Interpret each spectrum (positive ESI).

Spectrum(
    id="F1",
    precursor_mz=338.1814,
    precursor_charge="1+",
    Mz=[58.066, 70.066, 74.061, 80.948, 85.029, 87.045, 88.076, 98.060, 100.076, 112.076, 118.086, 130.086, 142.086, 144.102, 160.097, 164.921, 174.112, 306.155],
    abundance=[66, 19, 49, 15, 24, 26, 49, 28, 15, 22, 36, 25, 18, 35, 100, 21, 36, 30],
    label=["C3H8N+", "C4H8N+", "C3H8NO+", "", "C4H5O2+", "C4H7O2+", "C4H10NO+", "C5H8NO+", "C5H10NO+", "C6H10NO+", "C5H12NO2+", "C6H12NO2+", "C7H12NO2+", "C7H14NO2+", "C7H14NO3+", "", "C8H16NO3+", "C13H24NO7+ (loss of CH4O)"]
)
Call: C14H28NO8+; most likely C14H27NO8 as [M+H]+. No structure assigned. Likely class: Organooxygen compounds. Retention time: 0.8 min.

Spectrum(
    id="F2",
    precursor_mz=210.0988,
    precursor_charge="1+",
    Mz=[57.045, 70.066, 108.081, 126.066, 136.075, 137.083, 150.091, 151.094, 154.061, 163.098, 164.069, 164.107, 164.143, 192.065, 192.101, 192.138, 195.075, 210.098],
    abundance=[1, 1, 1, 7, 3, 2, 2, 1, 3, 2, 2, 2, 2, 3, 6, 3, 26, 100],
    label=["C2H5N2+", "C4H8N+", "", "C5H8N3O+ (loss of C3H4N2O)", "", "C6H9N4+ (loss of C2H3NO2)", "", "", "C6H8N3O2+ (loss of C2H4N2)", "", "", "", "", "C8H8N4O2+•", "", "", "C7H9N5O2+•", "C8H12N5O2+ (precursor)"]
)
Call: C8H12N5O2+; most likely C8H11N5O2 as [M+H]+. No structure assigned. Likely class: Imidazopyrimidines. Retention time: 1.1 min.
Structure candidates for C8H11N5O2 [M+H]+, most likely first: 8-hydroxy-6-imino-1,3,9-trimethylpurin-2-one, Cn1c(=N)c2nc(O)n(C)c2n(C)c1=O (8%); 2-amino-6-methoxy-7,9-dimethylpurin-8-one, COc1nc(N)nc2c1n(C)c(=O)n2C (6%); 8-Aminocaffeine, Cn1c(=O)c2c(nc(N)n2C)n(C)c1=O (4%); Cn1c(=O)c2c(nc(O)n2C)n(C)c1=N (in silico) (3%); not listed (79%)

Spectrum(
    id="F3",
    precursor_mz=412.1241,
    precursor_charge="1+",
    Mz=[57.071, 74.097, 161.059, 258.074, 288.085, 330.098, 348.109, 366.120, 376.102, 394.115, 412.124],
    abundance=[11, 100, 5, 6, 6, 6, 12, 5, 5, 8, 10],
    label=["C4H9+", "C4H12N+", "", "", "", "C17H16NO6+ (loss of CH6O4)", "C17H18NO7+ (loss of CH2O2 + H2O)", "C17H20NO8+ (loss of CH2O2)", "", "C18H20NO9+ (loss of H2O)", "C18H22NO10+ (precursor)"]
)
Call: Ion C18H22NO10+; neutral C18H21NO10, RDBE 9; structure open. Retention time: 1.7 min.

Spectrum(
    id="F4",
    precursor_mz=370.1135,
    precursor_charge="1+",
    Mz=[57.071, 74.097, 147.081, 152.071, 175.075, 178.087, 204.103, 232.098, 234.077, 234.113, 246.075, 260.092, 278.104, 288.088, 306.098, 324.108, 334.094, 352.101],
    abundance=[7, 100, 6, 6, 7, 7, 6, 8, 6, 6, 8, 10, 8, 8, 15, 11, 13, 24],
    label=["C4H9+", "C4H12N+", "C10H11O+", "C8H10NO2+", "", "C10H12NO2+", "C12H14NO2+", "C13H14NO3+", "C12H12NO4+", "C13H16NO3+", "", "", "C14H16NO5+ (loss of C2H4O4)", "C15H14NO5+ (loss of CH6O4)", "C15H16NO6+ (loss of CH2O2 + H2O)", "C15H18NO7+ (loss of CH2O2)", "C16H16NO7+ (loss of 2 H2O)", ""]
)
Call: C16H20NO9+; most likely C16H19NO9 as [M+H]+. No structure assigned. Retention time: 1.8 min.

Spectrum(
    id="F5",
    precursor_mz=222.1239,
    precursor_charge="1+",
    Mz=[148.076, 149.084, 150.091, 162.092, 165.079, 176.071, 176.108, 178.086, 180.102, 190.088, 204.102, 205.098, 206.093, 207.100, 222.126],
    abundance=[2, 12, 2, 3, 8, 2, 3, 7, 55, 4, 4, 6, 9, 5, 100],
    label=["C9H10NO+ (loss of C2H6N2O)", "C9H11NO+•", "", "C10H12NO+ (loss of CH4N2O)", "C9H11NO2+•", "", "", "", "C10H14NO2+ (loss of CH2N2)", "", "", "C11H13N2O2+ (loss of NH3)", "C10H12N3O2+ (loss of CH4)", "", "C11H16N3O2+ (precursor)"]
)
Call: C11H16N3O2+; most likely C11H15N3O2 as [M+H]+. No structure assigned. Retention time: 2.1 min.
Structure candidates for C11H15N3O2 [M+H]+, most likely first: 7,8-dimethoxy-4,5-dihydro-1H-1,3-benzodiazepin-2-amine, COc1cc2c(cc1OC)NC(N)=NCC2 (43%); 5-(3,4-dimethoxyphenyl)-4,5-dihydro-1H-imidazol-2-amine, COc1ccc(C2CN=C(N)N2)cc1OC (12%); 6,7-dimethoxy-N-methyl-3,4-dihydro-1H-quinazolin-2-imine, CN=C1NCc2cc(OC)c(OC)cc2N1 (3%); not listed (42%)

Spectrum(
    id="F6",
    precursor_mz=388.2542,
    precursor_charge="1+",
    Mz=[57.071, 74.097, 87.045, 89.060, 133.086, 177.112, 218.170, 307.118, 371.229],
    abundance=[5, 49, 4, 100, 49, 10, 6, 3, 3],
    label=["C4H9+", "", "", "C4H9O2+", "C6H13O3+", "C8H17O4+", "", "", ""]
)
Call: Ion formula C16H38NO9+; adduct and structure open. Likely class: Organooxygen compounds. Retention time: 2.8 min.

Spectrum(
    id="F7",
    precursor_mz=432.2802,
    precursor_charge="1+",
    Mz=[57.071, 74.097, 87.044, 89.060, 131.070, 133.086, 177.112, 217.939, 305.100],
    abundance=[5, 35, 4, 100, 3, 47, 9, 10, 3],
    label=["C4H9+", "", "", "C4H9O2+", "", "C6H13O3+", "C8H17O4+", "", ""]
)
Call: Ion formula C18H42NO10+; adduct and structure open. Likely class: Organooxygen compounds. Retention time: 3.1 min.

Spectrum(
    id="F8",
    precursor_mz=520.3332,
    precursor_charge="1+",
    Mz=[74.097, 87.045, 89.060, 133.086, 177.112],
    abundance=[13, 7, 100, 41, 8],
    label=["", "C4H7O2+", "C4H9O2+", "C6H13O3+", "C8H17O4+"]
)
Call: Ion formula C22H50NO12+; adduct and structure open. Likely class: Organooxygen compounds. Retention time: 3.5 min.

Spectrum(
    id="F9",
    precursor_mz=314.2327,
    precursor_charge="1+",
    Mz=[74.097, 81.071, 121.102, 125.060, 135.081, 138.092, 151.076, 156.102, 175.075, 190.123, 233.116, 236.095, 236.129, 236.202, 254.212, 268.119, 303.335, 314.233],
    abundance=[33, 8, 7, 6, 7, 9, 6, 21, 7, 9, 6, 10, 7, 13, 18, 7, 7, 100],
    label=["C4H12N+", "C6H9+", "C9H13+", "C7H9O2+", "C9H11O+", "C8H12NO+", "C9H11O2+", "C8H14NO2+", "", "", "", "", "", "C15H26NO+ (loss of C2H6O3)", "C15H28NO2+ (loss of C2H4O2)", "", "", "C17H32NO4+ (precursor)"]
)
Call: Ion formula C17H32NO4+; adduct and structure open. Retention time: 3.8 min.

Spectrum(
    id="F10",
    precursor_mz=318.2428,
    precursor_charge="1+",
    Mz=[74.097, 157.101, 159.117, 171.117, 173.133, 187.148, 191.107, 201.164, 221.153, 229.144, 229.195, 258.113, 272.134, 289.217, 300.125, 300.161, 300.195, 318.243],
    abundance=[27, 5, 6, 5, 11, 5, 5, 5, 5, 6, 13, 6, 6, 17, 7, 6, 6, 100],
    label=["C4H12N+", "C12H13+", "C12H15+", "C13H15+", "C13H17+", "", "C12H15O2+", "C15H21+", "C14H21O2+ (loss of C6H11N)", "", "", "", "", "C19H29O2+ (loss of CH3N)", "", "", "", "C20H32NO2+ (precursor)"]
)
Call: Ion formula C20H32NO2+; adduct and structure open. Retention time: 4.0 min.

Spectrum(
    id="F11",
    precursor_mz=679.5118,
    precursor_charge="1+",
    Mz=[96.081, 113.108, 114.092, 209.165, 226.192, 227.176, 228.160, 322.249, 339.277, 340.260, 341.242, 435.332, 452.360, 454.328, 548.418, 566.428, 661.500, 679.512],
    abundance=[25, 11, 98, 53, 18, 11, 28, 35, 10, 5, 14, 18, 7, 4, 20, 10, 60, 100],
    label=["C6H10N+", "C6H13N2+", "C6H12NO+", "C12H21N2O+", "C12H24N3O+", "C12H23N2O2+", "C12H22NO3+", "C16H30N6O+•", "C18H35N4O2+", "C18H34N3O3+", "", "", "", "C24H44N3O5+", "C30H54N5O4+", "C30H56N5O5+", "", "C36H67N6O6+ (precursor)"]
)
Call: Ion formula C36H67N6O6+; adduct and structure open. Likely class: Lactams. Retention time: 4.7 min.

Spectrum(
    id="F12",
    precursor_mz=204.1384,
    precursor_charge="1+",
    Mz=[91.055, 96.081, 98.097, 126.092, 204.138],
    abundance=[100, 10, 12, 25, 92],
    label=["C7H7+", "C6H10N+", "C6H12N+", "C7H12NO+ (loss of C6H6)", "C13H18NO+ (precursor)"]
)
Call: C13H18NO+; most likely C13H17NO as [M+H]+. No structure assigned. Retention time: 6.8 min.

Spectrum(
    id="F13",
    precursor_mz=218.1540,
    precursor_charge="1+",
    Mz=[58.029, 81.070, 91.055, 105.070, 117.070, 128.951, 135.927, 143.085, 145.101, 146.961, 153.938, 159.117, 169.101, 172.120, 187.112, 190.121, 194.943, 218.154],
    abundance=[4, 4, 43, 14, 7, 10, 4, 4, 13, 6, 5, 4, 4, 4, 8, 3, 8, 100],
    label=["C2H4NO+", "C6H9+", "C7H7+", "C8H9+", "C9H9+", "", "", "C11H11+ (loss of C3H9NO)", "C11H13+ (loss of C3H7NO)", "", "", "C12H15+ (loss of C2H5NO)", "C13H13+ (loss of CH7NO)", "", "C13H15O+ (loss of CH5N)", "", "", "C14H20NO+ (precursor)"]
)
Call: Ion formula C14H20NO+; adduct and structure open. Retention time: 6.9 min.

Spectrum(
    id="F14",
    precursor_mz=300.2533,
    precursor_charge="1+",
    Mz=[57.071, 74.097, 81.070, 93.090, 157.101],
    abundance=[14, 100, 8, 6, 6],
    label=["C4H9+", "C4H12N+", "C6H9+", "", "C12H13+"]
)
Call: C17H34NO3+; most likely C17H33NO3 as [M+H]+. No structure assigned. Retention time: 7.5 min.

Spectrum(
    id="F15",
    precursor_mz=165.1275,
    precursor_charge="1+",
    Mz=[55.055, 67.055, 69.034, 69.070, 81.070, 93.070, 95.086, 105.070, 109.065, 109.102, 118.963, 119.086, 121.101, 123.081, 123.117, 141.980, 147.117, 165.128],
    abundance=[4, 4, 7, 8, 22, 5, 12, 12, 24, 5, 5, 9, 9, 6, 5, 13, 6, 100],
    label=["C4H7+", "C5H7+ (loss of C6H10O)", "C4H5O+ (loss of C7H12)", "C5H9+ (loss of C6H8O)", "C6H9+ (loss of C5H8O)", "C7H9+ (loss of C4H8O)", "C7H11+ (loss of C4H6O)", "C8H9+ (loss of C3H8O)", "C7H9O+ (loss of C4H8)", "C8H13+ (loss of C3H4O)", "", "C9H11+ (loss of C2H6O)", "C9H13+ (loss of C2H4O)", "C8H11O+ (loss of C3H6)", "C9H15+ (loss of C2H2O)", "", "C11H15+ (loss of H2O)", "C11H17O+ (precursor)"]
)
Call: Ion formula C11H17O+; adduct and structure open. Retention time: 8.0 min.

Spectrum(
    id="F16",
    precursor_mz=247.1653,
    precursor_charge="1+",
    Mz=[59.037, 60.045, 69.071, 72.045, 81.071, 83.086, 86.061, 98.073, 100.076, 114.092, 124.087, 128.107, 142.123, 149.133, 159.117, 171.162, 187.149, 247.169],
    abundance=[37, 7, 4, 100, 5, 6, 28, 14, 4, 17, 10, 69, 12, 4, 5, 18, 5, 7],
    label=["", "C2H6NO+", "C5H9+", "C3H6NO+", "C6H9+", "C6H11+", "C4H8NO+", "", "", "C6H12NO+", "", "C7H14NO+", "C8H16NO+", "", "", "", "", "C11H23N2O4+ (precursor)"]
)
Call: C11H23N2O4+; most likely C11H22N2O4 as [M+H]+. No structure assigned. Retention time: 8.5 min.
Structure candidates for C11H22N2O4 [M+H]+, most likely first: NC(=O)CCCCCCCCCCO[N+](=O)[O-] (in silico) (10%); not listed (90%)

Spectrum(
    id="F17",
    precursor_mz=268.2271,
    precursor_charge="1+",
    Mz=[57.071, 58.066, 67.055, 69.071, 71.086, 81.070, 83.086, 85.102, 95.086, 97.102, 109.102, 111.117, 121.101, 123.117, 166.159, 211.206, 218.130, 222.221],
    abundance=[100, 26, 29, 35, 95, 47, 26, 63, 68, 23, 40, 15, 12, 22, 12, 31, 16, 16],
    label=["C4H9+", "C3H8N+", "C5H7+", "C5H9+", "C5H11+", "C6H9+", "C6H11+", "C6H13+", "C7H11+", "C7H13+", "C8H13+", "C8H15+", "C9H13+", "C9H15+", "C11H20N+", "C14H27O+ (loss of C2H3NO)", "", ""]
)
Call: Ion formula C16H30NO2+; adduct and structure open. Retention time: 8.9 min.
Structure candidates for C16H31NO3 [M+H-H2O]+, most likely first: Gly-C14:0, CCCCCCCCCCCCCC(=O)NCC(=O)O (20%); not listed (80%)

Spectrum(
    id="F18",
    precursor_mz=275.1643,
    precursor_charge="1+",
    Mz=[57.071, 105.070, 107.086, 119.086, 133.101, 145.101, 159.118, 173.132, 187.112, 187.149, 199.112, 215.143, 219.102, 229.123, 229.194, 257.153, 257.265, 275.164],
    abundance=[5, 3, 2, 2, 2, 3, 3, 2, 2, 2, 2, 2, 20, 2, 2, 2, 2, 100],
    label=["C4H9+", "C8H9+", "C8H11+", "C9H11+", "C10H13+", "C11H13+", "C12H15+", "", "C13H15O+ (loss of C4H8O2)", "C14H19+ (loss of C3H4O3)", "C14H15O+ (loss of C3H8O2)", "C15H19O+ (loss of C2H4O2)", "C13H15O3+ (loss of C4H8)", "C15H17O2+ (loss of C2H6O)", "", "", "", "C17H23O3+ (precursor)"]
)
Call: Ion formula C17H23O3+; adduct and structure open. Retention time: 9.1 min.

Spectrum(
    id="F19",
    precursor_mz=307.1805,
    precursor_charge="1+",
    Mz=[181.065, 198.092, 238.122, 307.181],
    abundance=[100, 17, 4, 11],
    label=["C13H9O+", "C13H12NO+", "", "C20H23N2O+ (precursor)"]
)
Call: Ion formula C20H23N2O+; adduct and structure open. Retention time: 9.2 min.

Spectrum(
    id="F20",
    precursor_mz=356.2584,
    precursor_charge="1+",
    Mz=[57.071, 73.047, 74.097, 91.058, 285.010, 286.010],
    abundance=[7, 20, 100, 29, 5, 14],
    label=["C4H9+", "", "C4H12N+", "", "", ""]
)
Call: Ion formula C23H34NO2+; adduct and structure open. Another ion of the same compound would help confirm this. Retention time: 9.2 min.

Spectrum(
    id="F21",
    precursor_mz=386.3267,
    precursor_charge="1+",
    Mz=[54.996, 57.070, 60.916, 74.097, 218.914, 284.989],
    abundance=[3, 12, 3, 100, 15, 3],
    label=["", "C4H9+", "", "C4H12N+", "", ""]
)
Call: Ion formula C22H44NO4+; adduct and structure open. Retention time: 9.2 min.

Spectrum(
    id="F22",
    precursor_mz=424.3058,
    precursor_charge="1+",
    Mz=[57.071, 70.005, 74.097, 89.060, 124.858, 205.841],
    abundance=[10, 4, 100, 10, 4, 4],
    label=["C4H9+", "", "C4H12N+", "", "", ""]
)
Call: Ion formula C24H42NO5+; adduct and structure open. Retention time: 9.4 min.

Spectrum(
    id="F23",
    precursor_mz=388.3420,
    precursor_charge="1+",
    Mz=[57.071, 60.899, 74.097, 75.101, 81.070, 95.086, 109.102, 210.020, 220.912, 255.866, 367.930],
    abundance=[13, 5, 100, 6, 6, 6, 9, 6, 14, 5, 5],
    label=["C4H9+", "", "", "", "C6H9+", "C7H11+", "C8H13+", "", "", "", ""]
)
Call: Ion formula C22H46NO4+; adduct and structure open. Retention time: 9.4 min.

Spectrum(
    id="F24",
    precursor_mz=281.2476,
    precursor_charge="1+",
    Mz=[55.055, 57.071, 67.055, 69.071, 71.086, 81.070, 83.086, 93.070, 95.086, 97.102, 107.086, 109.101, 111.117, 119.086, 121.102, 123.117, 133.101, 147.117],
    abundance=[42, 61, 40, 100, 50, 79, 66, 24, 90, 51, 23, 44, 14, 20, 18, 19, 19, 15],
    label=["C4H7+", "C4H9+", "C5H7+", "C5H9+", "C5H11+", "C6H9+", "C6H11+", "C7H9+", "C7H11+", "C7H13+", "C8H11+", "C8H13+", "C8H15+", "C9H11+", "C9H13+", "C9H15+", "C10H13+", "C11H15+"]
)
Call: Ion formula C18H33O2+; adduct and structure open. Likely class: Fatty Acyls. Retention time: 9.5 min.

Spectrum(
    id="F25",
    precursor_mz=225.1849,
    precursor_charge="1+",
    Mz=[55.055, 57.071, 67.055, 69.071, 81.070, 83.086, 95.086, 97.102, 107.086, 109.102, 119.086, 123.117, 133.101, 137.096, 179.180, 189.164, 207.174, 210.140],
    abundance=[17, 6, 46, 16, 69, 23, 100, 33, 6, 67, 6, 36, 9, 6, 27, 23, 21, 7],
    label=["C4H7+", "C4H9+", "C5H7+", "C5H9+", "C6H9+", "C6H11+", "C7H11+", "C7H13+", "C8H11+", "C8H13+", "C9H11+", "C9H15+", "", "C9H13O+ (loss of C5H12O)", "C13H23+ (loss of CH2O2)", "C14H21+ (loss of 2 H2O)", "C14H23O+ (loss of H2O)", ""]
)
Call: Ion formula C14H25O2+; adduct and structure open. Retention time: 9.6 min.

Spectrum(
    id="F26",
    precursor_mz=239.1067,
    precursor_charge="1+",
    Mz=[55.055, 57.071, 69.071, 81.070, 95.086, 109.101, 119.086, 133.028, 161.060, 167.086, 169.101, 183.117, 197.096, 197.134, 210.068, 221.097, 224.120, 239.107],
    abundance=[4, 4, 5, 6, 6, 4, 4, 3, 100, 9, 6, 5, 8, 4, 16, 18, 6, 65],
    label=["", "", "C5H9+", "C6H9+", "", "", "", "", "C10H9O2+ (loss of C6H6)", "C13H11+ (loss of C3H4O2)", "C13H13+ (loss of C3H2O2)", "C14H15+ (loss of C2O2)", "C14H13O+ (loss of C2H2O)", "", "C14H10O2+•", "C16H13O+ (loss of H2O)", "", "C16H15O2+ (precursor)"]
)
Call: Ion formula C16H15O2+; adduct and structure open. Retention time: 9.6 min.

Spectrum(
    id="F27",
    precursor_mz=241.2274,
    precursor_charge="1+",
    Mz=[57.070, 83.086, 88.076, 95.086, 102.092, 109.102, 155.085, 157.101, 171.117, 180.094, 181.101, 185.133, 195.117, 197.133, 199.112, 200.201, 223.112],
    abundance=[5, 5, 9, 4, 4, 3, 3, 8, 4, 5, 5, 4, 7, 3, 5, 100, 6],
    label=["C4H9+", "C6H11+", "C4H10NO+", "C7H11+", "C5H12NO+", "", "", "", "", "", "", "", "", "", "", "C12H26NO+ (loss of C2H3N)", ""]
)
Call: Ion formula C14H29N2O+; adduct and structure open. Retention time: 9.7 min.

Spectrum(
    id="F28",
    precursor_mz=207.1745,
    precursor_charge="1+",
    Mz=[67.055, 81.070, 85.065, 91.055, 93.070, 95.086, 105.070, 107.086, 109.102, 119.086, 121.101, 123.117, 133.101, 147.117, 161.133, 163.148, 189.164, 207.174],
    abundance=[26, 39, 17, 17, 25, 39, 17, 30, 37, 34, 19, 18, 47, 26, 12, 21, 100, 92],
    label=["C5H7+", "C6H9+", "C5H9O+", "C7H7+", "C7H9+", "C7H11+", "C8H9+", "C8H11+", "C8H13+ (loss of C6H10O)", "C9H11+ (loss of C5H12O)", "C9H13+ (loss of C5H10O)", "C9H15+ (loss of C5H8O)", "C10H13+ (loss of C4H10O)", "C11H15+ (loss of C3H8O)", "C12H17+ (loss of C2H6O)", "C12H19+ (loss of C2H4O)", "C14H21+ (loss of H2O)", "C14H23O+ (precursor)"]
)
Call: Ion formula C14H23O+; adduct and structure open. Retention time: 9.8 min.

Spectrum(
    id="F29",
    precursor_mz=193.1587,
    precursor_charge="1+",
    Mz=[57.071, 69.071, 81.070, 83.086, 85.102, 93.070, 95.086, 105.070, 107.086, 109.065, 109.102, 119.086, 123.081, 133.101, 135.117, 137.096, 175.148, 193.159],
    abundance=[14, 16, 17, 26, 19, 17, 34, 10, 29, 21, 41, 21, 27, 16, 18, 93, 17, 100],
    label=["C4H9+", "C5H9+", "C6H9+", "C6H11+", "C6H13+", "C7H9+", "C7H11+ (loss of C6H10O)", "C8H9+ (loss of C5H12O)", "C8H11+ (loss of C5H10O)", "C7H9O+ (loss of C6H12)", "C8H13+ (loss of C5H8O)", "C9H11+ (loss of C4H10O)", "C8H11O+ (loss of C5H10)", "C10H13+ (loss of C3H8O)", "C10H15+ (loss of C3H6O)", "C9H13O+ (loss of C4H8)", "C13H19+ (loss of H2O)", "C13H21O+ (precursor)"]
)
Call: Level 3: related to the [M+H-H2O]+ ion of 2,4,7,9-Tetramethyl-5-decyne-4,7-diol, CC(C)CC(C)(O)C#CC(C)(O)CC(C)C, with -CH4 (-16.0313 Da). 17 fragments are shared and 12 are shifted. Ion formula C13H21O+. Treat the relationship as a lead only. Retention time: 9.8 min.

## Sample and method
Source given for the study: environmental samples
Instrument: Q Exactive HF
Preparation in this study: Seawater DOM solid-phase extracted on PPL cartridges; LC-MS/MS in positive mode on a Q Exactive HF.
This injection: extract: PPL solid-phase extraction; method: LC-MS/MS positive mode, Q Exactive HF; setting: ocean cast 67; material: seawater dissolved organic matter
Project: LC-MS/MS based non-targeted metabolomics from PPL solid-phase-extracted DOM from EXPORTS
Keywords: DOM, LC-MS/MS
Accession: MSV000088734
